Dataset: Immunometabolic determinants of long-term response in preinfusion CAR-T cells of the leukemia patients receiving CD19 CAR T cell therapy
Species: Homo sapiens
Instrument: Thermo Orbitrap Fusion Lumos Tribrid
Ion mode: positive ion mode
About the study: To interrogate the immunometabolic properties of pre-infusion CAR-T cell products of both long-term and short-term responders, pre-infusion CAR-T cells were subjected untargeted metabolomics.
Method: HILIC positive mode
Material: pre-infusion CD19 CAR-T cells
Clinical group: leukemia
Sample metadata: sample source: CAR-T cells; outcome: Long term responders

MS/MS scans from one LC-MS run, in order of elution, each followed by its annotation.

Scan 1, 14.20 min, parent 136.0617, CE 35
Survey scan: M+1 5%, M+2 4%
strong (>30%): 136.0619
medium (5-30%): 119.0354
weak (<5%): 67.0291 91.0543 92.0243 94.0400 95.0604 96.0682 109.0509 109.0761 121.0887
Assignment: [M+H]+ of Adenine (C5H5N5); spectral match. Nc1ncnc2[nH]cnc12. (Organoheterocyclic compounds / Imidazopyrimidines).
Peak assignments: 67.0291 C3H3N2+ (C2H3N3 lost); 92.0243 C4H2N3+ (CH4N2 lost); 94.0400 C4H4N3+ (CH2N2 lost); 109.0509 C4H5N4+ (HCN lost); 119.0354 C5H3N4+ (NH3 lost); 136.0619 C5H6N5+ (precursor)

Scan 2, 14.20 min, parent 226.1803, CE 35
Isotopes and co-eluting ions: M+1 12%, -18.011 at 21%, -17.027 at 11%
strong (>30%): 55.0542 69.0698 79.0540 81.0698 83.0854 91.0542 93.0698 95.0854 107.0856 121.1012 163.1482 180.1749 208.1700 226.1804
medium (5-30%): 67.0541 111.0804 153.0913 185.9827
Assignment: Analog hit: FA 13:1;O2 | [M+H-H2O]+ | delta -0.9840 | +HN -O. That gives C13H24NO2+. Treat the relationship as a lead only.
Peak assignments: 55.0542 C4H7+ (C9H17NO2 lost); 67.0541 C5H7+ (C8H17NO2 lost); 69.0698 C5H9+ (C8H15NO2 lost); 79.0540 C6H7+ (C7H17NO2 lost); 81.0698 C6H9+ (C7H15NO2 lost); 83.0854 C6H11+ (C7H13NO2 lost); 93.0698 C7H9+ (C6H15NO2 lost); 95.0854 C7H11+ (C6H13NO2 lost); 107.0856 C8H11+ (C5H13NO2 lost); 111.0804 C7H11O+ (C6H13NO lost); 121.1012 C9H13+ (C4H11NO2 lost); 163.1482 C12H19+ (CH5NO2 lost); 180.1749 C12H22N+ (CH2O2 lost); 226.1804 C13H24NO2+ (precursor)

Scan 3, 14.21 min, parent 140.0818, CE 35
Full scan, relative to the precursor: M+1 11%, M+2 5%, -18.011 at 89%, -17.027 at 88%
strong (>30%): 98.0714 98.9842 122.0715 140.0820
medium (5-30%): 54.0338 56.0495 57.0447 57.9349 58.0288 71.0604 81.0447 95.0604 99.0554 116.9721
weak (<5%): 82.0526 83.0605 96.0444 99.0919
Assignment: Ion C6H10N3O+, likely [M+H]+ of C6H9N3O; structure open. Class: Organonitrogen compounds. Estimated probability 0.98.
Peak assignments: 54.0338 C3H4N+ (C3H6N2O lost); 56.0495 C3H6N+ (C3H4N2O lost); 57.0447 C2H5N2+ (C4H5NO lost); 58.0288 C2H4NO+ (C4H6N2 lost); 71.0604 C3H7N2+ (C3H3NO lost); 81.0447 C4H5N2+ (C2H5NO lost); 95.0604 C5H7N2+ (CH3NO lost); 98.0714 C4H8N3+ (C2H2O lost); 99.0554 C4H7N2O+ (C2H3N lost); 122.0715 C6H8N3+ (H2O lost); 140.0820 C6H10N3O+ (precursor)
Structure candidates, most likely first: N-(3-methyl-1H-imidazol-3-ium-5-yl)acetamide, CC(=O)Nc1c[n+](C)c[nH]1 as [M+H]+ (0.05); N-(1-methylpyrazol-4-yl)acetamide, CC(=O)Nc1cnn(C)c1 as [M+H]+ (0.05); something else (0.90)

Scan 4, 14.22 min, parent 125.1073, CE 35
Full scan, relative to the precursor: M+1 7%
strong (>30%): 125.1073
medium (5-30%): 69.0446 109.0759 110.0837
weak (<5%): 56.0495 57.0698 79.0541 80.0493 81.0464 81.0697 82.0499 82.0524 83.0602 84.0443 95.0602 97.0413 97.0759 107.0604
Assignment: Composition C7H13N2+; not identified further. Estimated probability 1.00.
Peak assignments: 57.0698 C4H9+ (C3H4N2 lost); 69.0446 C3H5N2+ (C4H8 lost); 79.0541 C6H7+ (CH6N2 lost); 80.0493 C5H6N+ (C2H7N lost); 81.0697 C6H9+ (CH4N2 lost); 83.0602 C4H7N2+ (C3H6 lost); 95.0602 C5H7N2+ (C2H6 lost); 97.0759 C5H9N2+ (C2H4 lost); 109.0759 C6H9N2+ (CH4 lost); 125.1073 C7H13N2+ (precursor)

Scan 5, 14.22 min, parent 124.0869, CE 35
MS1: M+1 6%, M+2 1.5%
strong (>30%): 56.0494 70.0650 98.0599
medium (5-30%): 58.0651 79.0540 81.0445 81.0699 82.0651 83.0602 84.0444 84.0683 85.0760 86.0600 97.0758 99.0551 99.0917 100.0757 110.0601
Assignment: Composition C6H10N3+; not identified further. Estimated probability 0.99.
Peak assignments: 56.0494 C3H6N+ (C3H4N2 lost); 58.0651 C3H8N+ (C3H2N2 lost); 70.0650 C4H8N+ (C2H2N2 lost); 81.0445 C4H5N2+ (C2H5N lost); 82.0651 C5H8N+ (CH2N2 lost); 83.0602 C4H7N2+ (C2H3N lost); 85.0760 C4H9N2+ (C2HN lost); 97.0758 C5H9N2+ (HCN lost)
